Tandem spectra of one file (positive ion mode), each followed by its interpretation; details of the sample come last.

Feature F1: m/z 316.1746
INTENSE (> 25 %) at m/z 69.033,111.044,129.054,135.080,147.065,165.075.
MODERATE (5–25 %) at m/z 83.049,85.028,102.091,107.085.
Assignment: The ion is C15H26NO6+. Confidence 0.99. RT = 3.4 min.
Assigned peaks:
  165.075: C6H13O5+
  147.065: C6H11O4+
  135.080: C9H11O+
  129.054: C6H9O3+
  111.044: C6H7O2+
  107.085: C8H11+
  85.028: C4H5O2+
  83.049: C5H7O+
  69.033: C4H5O+

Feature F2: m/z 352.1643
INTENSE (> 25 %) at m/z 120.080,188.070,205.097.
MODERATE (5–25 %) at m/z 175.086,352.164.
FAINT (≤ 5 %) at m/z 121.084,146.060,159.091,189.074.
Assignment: Putatively H-phe-trp-oh (C20H21N3O3, [M+H]+): NC(Cc1ccccc1)C(=O)NC(Cc1c[nH]c2ccccc12)C(=O)O Isomers are not excluded. Belongs to Carboxylic acids and derivatives. RT = 3.4 min.
Assigned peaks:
  352.164: C20H22N3O3+ (precursor)
  205.097: C11H13N2O2+ from *NC(Cc1c[nH]c2ccccc12)C(=O)O
  188.070: C11H10NO2+ from *C(Cc1c[nH]c2ccccc12)C(=O)O
  175.086: C10H11N2O+
  159.091: C10H11N2+ tryptophan immonium
  146.060: C9H8NO+
  120.080: C8H10N+ phenylalanine immonium

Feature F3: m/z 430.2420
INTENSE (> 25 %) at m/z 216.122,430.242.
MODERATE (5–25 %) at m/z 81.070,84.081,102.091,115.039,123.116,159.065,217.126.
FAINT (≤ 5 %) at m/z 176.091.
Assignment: The ion is C21H36NO8+. Class: Carboxylic acids and derivatives. Confidence 0.99. RT = 3.4 min.
Assigned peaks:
  430.242: C21H36NO8+ (precursor)
  216.122: C10H18NO4+
  176.091: C7H14NO4+
  159.065: C7H11O4+
  123.116: C9H15+
  115.039: C5H7O3+
  102.091: C5H12NO+
  84.081: C5H10N+
  81.070: C6H9+

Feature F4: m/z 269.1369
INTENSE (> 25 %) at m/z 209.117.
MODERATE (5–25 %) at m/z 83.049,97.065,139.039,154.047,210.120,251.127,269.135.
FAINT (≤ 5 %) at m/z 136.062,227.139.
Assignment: Ion C14H21O5+, likely [M+H]+ of C14H20O5; structure open. Confidence 0.98. RT = 3.4 min.
Assigned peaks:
  269.135: C14H21O5+ (precursor)
  251.127: C14H19O4+
  209.117: C12H17O3+
  139.039: C7H7O3+
  97.065: C6H9O+
  83.049: C5H7O+

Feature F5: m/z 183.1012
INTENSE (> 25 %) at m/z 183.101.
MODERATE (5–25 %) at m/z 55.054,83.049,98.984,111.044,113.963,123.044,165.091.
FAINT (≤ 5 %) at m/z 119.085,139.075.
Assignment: The ion is C10H15O3+. Confidence 1.00. RT = 3.4 min.
Assigned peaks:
  183.101: C10H15O3+ (precursor)
  165.091: C10H13O2+
  139.075: C8H11O2+
  123.044: C7H7O2+
  119.085: C9H11+
  111.044: C6H7O2+
  83.049: C5H7O+
  55.054: C4H7+

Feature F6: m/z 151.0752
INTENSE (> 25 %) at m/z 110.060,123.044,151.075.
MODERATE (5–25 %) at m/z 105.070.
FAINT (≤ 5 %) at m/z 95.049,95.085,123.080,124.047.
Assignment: The ion is C9H11O2+. Confidence 0.94. RT = 3.4 min.
Assigned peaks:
  151.075: C9H11O2+ (precursor)
  123.080: C8H11O+
  123.044: C7H7O2+
  105.070: C8H9+
  95.049: C6H7O+

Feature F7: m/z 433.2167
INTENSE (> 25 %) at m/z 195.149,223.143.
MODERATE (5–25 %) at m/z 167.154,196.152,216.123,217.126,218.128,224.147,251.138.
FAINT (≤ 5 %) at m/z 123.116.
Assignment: No confident match or formula. RT = 3.4 min

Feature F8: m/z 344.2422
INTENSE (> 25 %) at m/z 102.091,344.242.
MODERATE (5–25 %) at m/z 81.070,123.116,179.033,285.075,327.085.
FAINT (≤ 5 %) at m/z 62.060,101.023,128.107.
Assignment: Ion C18H34NO5+, likely [M+H]+ of C18H33NO5; structure open. Class: Fatty Acyls. Confidence 0.94. RT = 3.4 min.
Structure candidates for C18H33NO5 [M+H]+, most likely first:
  0.07 CCCOC(=O)CCC(=O)OC1CC(C)(C)N(CCO)C(C)(C)C1 (in silico)
  0.04 CC(C)OC(=O)CCC(=O)OC1CC(C)(C)N(CCO)C(C)(C)C1 (in silico)
  0.89 other
Assigned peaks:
  344.242: C18H34NO5+ (precursor)
  128.107: C7H14NO+
  123.116: C9H15+
  102.091: C5H12NO+
  101.023: C4H5O3+
  81.070: C6H9+
  62.060: C2H8NO+

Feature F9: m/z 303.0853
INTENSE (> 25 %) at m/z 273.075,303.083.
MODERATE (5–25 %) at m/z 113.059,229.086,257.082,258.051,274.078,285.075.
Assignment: Ion C16H15O6+, likely [M+H]+ of C16H14O6; structure open. Confidence 0.89. RT = 3.5 min.
Assigned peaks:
  303.083: C16H15O6+ (precursor)
  285.075: C16H13O5+
  273.075: C15H13O5+
  229.086: C14H13O3+
  113.059: C6H9O2+

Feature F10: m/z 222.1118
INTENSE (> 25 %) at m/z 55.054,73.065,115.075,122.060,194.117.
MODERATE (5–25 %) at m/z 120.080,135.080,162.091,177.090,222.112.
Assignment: The ion is C12H16NO3+. Confidence 0.99. RT = 3.5 min.
Assigned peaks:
  222.112: C12H16NO3+ (precursor)
  194.117: C11H16NO2+
  177.090: C11H13O2+
  162.091: C10H12NO+
  135.080: C9H11O+
  122.060: C7H8NO+
  120.080: C8H10N+
  115.075: C6H11O2+
  73.065: C4H9O+
  55.054: C4H7+

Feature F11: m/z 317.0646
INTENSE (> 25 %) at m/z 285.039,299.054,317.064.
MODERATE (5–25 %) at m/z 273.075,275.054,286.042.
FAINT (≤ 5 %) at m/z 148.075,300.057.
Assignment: The ion is C16H13O7+. Confidence 1.00. RT = 3.5 min.
Assigned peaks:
  317.064: C16H13O7+ (precursor)
  299.054: C16H11O6+
  285.039: C15H9O6+
  275.054: C14H11O6+
  273.075: C15H13O5+

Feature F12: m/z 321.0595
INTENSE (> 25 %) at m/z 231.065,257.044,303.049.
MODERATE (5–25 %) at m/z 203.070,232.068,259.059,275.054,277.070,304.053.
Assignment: Ion C15H13O8+, likely [M+H]+ of C15H12O8; structure open. Class: Benzene and substituted derivatives. Confidence 0.99. RT = 3.5 min.
Structure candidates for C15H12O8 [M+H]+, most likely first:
  0.30 alternarian acid, COc1cc(O)c(C(=O)O)c(-c2c(C)cc(C(=O)O)oc2=O)c1
  0.07 Alternatain B, COc1cc(O)c(C(=O)O)c(-c2cc(=O)oc(C(=O)O)c2C)c1
  0.04 COc1cc(O)c(C(=O)O)c(-c2c(C)cc(=O)oc2C(=O)O)c1
  0.04 COc1cc(O)cc(-c2c(C)cc(C(=O)O)oc2=O)c1C(=O)O
  0.03 COc1cc(O)c2c(=O)oc(C(=O)O)c(C(C)=CC(=O)O)c2c1
  0.52 other
Assigned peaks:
  303.049: C15H11O7+
  277.070: C14H13O6+
  275.054: C14H11O6+
  259.059: C14H11O5+
  257.044: C14H9O5+
  231.065: C13H11O4+
  203.070: C12H11O3+

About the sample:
Species: Alternaria
MS platform: Q Exactive
Time: 3 weeks
Material: fungal culture extract
Extract: ethyl acetate
Method: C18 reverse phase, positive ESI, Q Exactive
Title: Chemical and Genetic Fungal Diversity
Tags: LCMS, ALTERNARIA
Accession: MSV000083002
